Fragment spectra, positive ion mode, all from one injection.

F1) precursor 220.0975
{55.0251, 6}, {164.0707, 5} = C9H10NO2+, {174.0918, 30} = C11H12NO+, {220.0975, 999} = C12H14NO3+ (precursor)
Result: Ion formula C12H14NO3+; adduct and structure open. tR 7.5 min. Energy setting: 30.

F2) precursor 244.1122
{60.0811, 249} = C3H10N+, {126.0249, 65}, {141.0485, 999} = C6H9N2S+, {198.8920, 16}, {200.1222, 590} = C9H18N3S+, {244.1124, 148} = C10H18N3O2S+ (precursor)
Result: Ion formula C10H18N3O2S+; adduct and structure open. tR 7.5 min. Energy setting: 30.

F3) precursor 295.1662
{84.0810, 113} = C5H10N+, {98.0962, 15} = C6H12N+, {107.0496, 5}, {114.1280, 28} = C7H16N+, {121.0288, 345} = C7H5O2+, {129.1385, 19} = C7H17N2+, {130.0867, 86} = C6H12NO2+, {130.1230, 27} = C7H16NO+, {175.1446, 320} = C8H19N2O2+, {249.1592, 6}, {277.1567, 17}, {295.1661, 999} = C15H23N2O4+ (precursor)
Result: Ion formula C15H23N2O4+; adduct and structure open. Possibly formed in the source. tR 7.5 min. Energy setting: 30.

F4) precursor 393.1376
{110.1426, 5}, {185.0425, 110} = C6H10NaO5+, {231.0845, 366} = C8H16NaO6+, {347.0958, 92} = C12H20NaO10+, {393.1376, 999} = C14H26NaO11+ (precursor)
Result: Ion C14H26NaO11+, likely [M+Na]+ of C14H26O11; structure open. tR 7.5 min. Energy setting: 30.
Structure candidates for C14H26O11 [M+Na]+, most likely first: CCOC1OC(CO)C(O)C(O)C1OC1OC(CO)C(O)C(O)C1O (14%); CCOC1(COC2(CO)OC(CO)C(O)C2O)OC(CO)C(O)C1O (8%); not listed (78%)

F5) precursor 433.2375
{60.0811, 118} = C3H10N+, {67.0544, 16}, {81.0700, 26}, {84.0808, 15}, {85.0286, 660} = C4H5O2+, {109.1014, 29} = C8H13+, {122.0275, 60} = C3H8NO2S+, {123.1167, 59} = C9H15+, {130.0866, 143} = C6H12NO2+, {133.1011, 15}, {144.1022, 131} = C7H14NO2+, {148.0969, 16}, {151.1119, 85} = C10H15O+, {169.1231, 71} = C10H17O2+, {253.1439, 262} = C14H21O4+, {256.1558, 27} = C13H22NO4+, {257.7506, 13}, {298.2015, 55} = C16H28NO4+, {374.1635, 13}, {415.3046, 17}, {433.2385, 999} = C20H37N2O6S+ (precursor)
Result: Ion C20H37N2O6S+, likely [M+H]+ of C20H36N2O6S; structure open. tR 7.6 min. Energy setting: 30.
Structure candidates for C20H36N2O6S [M+H]+, most likely first: CCCCCC=CC(CC(=O)OC(CC(=O)[O-])C[N+](C)(C)C)SCC(N)C(=O)O (in silico) (14%); CCCCCC=CC(CC(=O)OC(CCC(=O)[O-])[N+](C)(C)C)SCC(N)C(=O)O (in silico) (3%); not listed (83%)

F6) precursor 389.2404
{54.0776, 12}, {72.0810, 286} = C4H10N+, {74.0603, 29}, {86.0967, 117} = C5H12N+, {101.0712, 94} = C4H9N2O+, {142.1233, 23}, {143.1187, 16}, {175.1083, 344} = C7H15N2O3+, {187.1447, 999} = C9H19N2O2+, {215.1398, 457} = C10H19N2O3+, {314.2104, 19}
Result: Ion C17H33N4O6+, likely [M+H]+ of C17H32N4O6; structure open. tR 7.6 min. Energy setting: 30.

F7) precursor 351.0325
{84.0801, 21}, {110.9321, 20}, {140.0168, 686} = C6H6NOS+, {182.0275, 999} = C8H8NO2S+, {208.0435, 485} = C10H10NO2S+, {225.0700, 163} = C10H13N2O2S+, {254.0483, 201} = C11H12NO4S+, {271.0755, 562} = C11H15N2O4S+, {309.1440, 20}
Result: Ion C11H15N2O7S2+, likely [M+H]+ of C11H14N2O7S2; structure open. tR 7.6 min. Energy setting: 30.
Structure candidates for C11H14N2O7S2 [M+H]+, most likely first: CC(=O)Nc1ccc(OS(=O)(=O)O)c(SCC(N)C(=O)O)c1 (in silico) (20%); not listed (80%)

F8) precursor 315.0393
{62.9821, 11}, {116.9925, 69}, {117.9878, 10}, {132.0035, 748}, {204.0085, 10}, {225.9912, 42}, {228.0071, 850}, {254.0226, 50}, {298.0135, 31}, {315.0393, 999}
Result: No annotation. tR 7.7 min. Energy setting: 30.

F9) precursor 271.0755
{140.0168, 999} = C6H6NOS+, {166.0327, 94} = C8H8NOS+, {181.9893, 10}, {182.0275, 981} = C8H8NO2S+, {208.0433, 496} = C10H10NO2S+, {225.0698, 112} = C10H13N2O2S+, {229.0653, 19}, {254.0488, 114} = C11H12NO4S+, {271.0755, 191} = C11H15N2O4S+ (precursor)
Result: Ion formula C11H15N2O4S+; adduct and structure open. Class: Carboxylic acids and derivatives. tR 7.7 min. Energy setting: 30.

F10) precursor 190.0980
{88.0513, 14}, {95.0606, 999} = C5H7N2+, {96.0446, 402} = C5H6NO+, {134.8301, 12}, {144.1237, 15}, {190.0980, 912} = C10H12N3O+ (precursor)
Result: Ion C10H12N3O+, likely [M+H]+ of C10H11N3O; structure open. tR 7.8 min. Energy setting: 30.

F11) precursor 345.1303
{85.0286, 31}, {86.0967, 22}, {110.0598, 11}, {113.0233, 12}, {141.0190, 46} = C6H5O4+, {152.0710, 999} = C8H10NO2+, {277.0865, 82}, {277.1190, 15}, {328.1030, 14}
Result: Ion formula C14H21N2O8+; adduct and structure open. tR 7.9 min. Energy setting: 30.

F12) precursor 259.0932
{84.0446, 999} = C4H6NO+, {102.0550, 86} = C4H8NO2+, {129.0657, 10}, {130.0503, 419} = C5H8NO3+, {148.0608, 293} = C5H10NO4+, {167.0822, 47} = C8H11N2O2+, {195.0771, 89} = C9H11N2O3+, {197.1967, 54}, {213.0871, 68} = C9H13N2O4+, {220.0916, 12}, {223.0726, 19}, {241.0828, 262} = C10H13N2O5+, {259.0931, 116} = C10H15N2O6+ (precursor)
Result: Ion formula C10H15N2O6+; adduct and structure open. tR 8.0 min. Energy setting: 30.

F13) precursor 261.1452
{84.0446, 369} = C4H6NO+, {86.0966, 461} = C5H12N+, {102.0552, 126} = C4H8NO2+, {129.0661, 188} = C5H9N2O2+, {132.1022, 392} = C6H14NO2+, {143.0343, 146} = C6H7O4+, {169.1355, 11}, {197.1076, 22}, {197.1290, 999} = C10H17N2O2+, {202.0708, 22}, {208.9532, 10}, {225.1249, 59} = C11H17N2O3+, {243.1347, 588} = C11H19N2O4+, {261.1467, 136} = C11H21N2O5+ (precursor)
Result: Ion C11H21N2O5+, likely [M+H]+ of C11H20N2O5; structure open. Class: Carboxylic acids and derivatives. tR 8.0 min. Energy setting: 30.
Structure candidates for C11H20N2O5 [M+H]+, most likely first: Glu-Leu, CC(C)CC(NC(=O)C(N)CCC(=O)O)C(=O)O (50%); glutamylisoleucine, CCC(C)C(NC(=O)C(N)CCC(=O)O)C(=O)O (4%); not listed (46%)

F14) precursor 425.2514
{72.0810, 32}, {86.0967, 36}, {110.0715, 744} = C5H8N3+, {138.0663, 117} = C6H8N3O+, {164.1187, 236} = C9H14N3+, {166.0626, 13}, {185.1656, 51} = C10H21N2O+, {189.1245, 11}, {192.1138, 53} = C10H14N3O+, {197.8956, 40}, {209.1403, 999} = C10H17N4O+, {213.1599, 13}, {220.1102, 14}, {237.1353, 913} = C11H17N4O2+, {304.1795, 12}, {304.2159, 11}, {314.1987, 11}, {332.2080, 146} = C17H26N5O2+, {350.2180, 75}, {425.2519, 265} = C19H33N6O5+ (precursor)
Result: Ion C19H33N6O5+, likely [M+H]+ of C19H32N6O5; structure open. tR 8.0 min. Energy setting: 30.
Structure candidates for C19H32N6O5 [M+H]+, most likely first: CC(C)CC(NC(=O)C(NC(=O)C(N)Cc1cnc[nH]1)C(C)C)C(=O)NCC(=O)O (in silico) (14%); CCC(C)C(NC(=O)C(NC(=O)C(N)Cc1cnc[nH]1)C(C)C)C(=O)NCC(=O)O (in silico) (5%); not listed (81%)

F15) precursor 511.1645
{217.0688, 24} = C7H14NaO6+, {317.0861, 11} = C11H18NaO9+, {379.1221, 55} = C13H24NaO11+, {511.1646, 999} = C18H32NaO15+ (precursor)
Result: Ion formula C18H32NaO15+; adduct and structure open. tR 8.0 min. Energy setting: 30.

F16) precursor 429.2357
{70.0654, 54} = C4H8N+, {86.0966, 999} = C5H12N+, {116.0708, 624} = C5H10NO2+, {155.0818, 61} = C7H11N2O2+, {173.0926, 320} = C7H13N2O3+, {183.0774, 168} = C8H11N2O3+, {201.0874, 731} = C8H13N2O4+, {229.1554, 194} = C11H21N2O3+, {314.1708, 177}
Result: Ion C19H33N4O7+, likely [M+H]+ of C19H32N4O7; structure open. Class: Polypeptides. tR 8.1 min. Energy setting: 30.

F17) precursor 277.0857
{56.0499, 55} = C3H6N+, {74.0239, 36}, {75.0262, 22}, {84.0446, 183} = C4H6NO+, {102.0549, 27}, {130.0502, 126} = C5H8NO3+, {139.0866, 20}, {166.0537, 164} = C5H12NO3S+, {167.0820, 143} = C8H11N2O2+, {178.0500, 17}, {195.0770, 233} = C9H11N2O3+, {213.0875, 999} = C9H13N2O4+, {259.0758, 131} = C10H15N2O4S+, {277.0881, 252} = C10H17N2O5S+ (precursor)
Result: Ion formula C10H17N2O5S+; adduct and structure open. tR 8.1 min. Energy setting: 30.

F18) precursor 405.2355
{55.0548, 34}, {72.0810, 999} = C4H10N+, {120.0656, 54} = C4H10NO3+, {159.1131, 193} = C7H15N2O2+, {169.0978, 77} = C8H13N2O2+, {187.1086, 212} = C8H15N2O3+, {201.1239, 38}, {219.1099, 11}, {219.1344, 255} = C9H19N2O4+, {268.1667, 261} = C13H22N3O3+, {286.1766, 38}, {288.1571, 30}, {306.1671, 37}, {387.2254, 30}, {405.2354, 39} = C17H33N4O7+ (precursor)
Result: Ion C17H33N4O7+, likely [M+H]+ of C17H32N4O7; structure open. tR 8.2 min. Energy setting: 30.
Structure candidates for C17H32N4O7 [M+H]+, most likely first: CC(C)C(N)C(=O)NC(CO)C(=O)NC(C(=O)NC(C(=O)O)C(C)O)C(C)C (in silico) (14%); not listed (86%)

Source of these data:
Organism: Homo sapiens
Acquired on: Thermo Q Exactive Plus Orbitrap
Time: time point 10
Method: HILIC, positive mode
Material: jejunum lumen supernatant
This injection: factor: Time point 10
Title: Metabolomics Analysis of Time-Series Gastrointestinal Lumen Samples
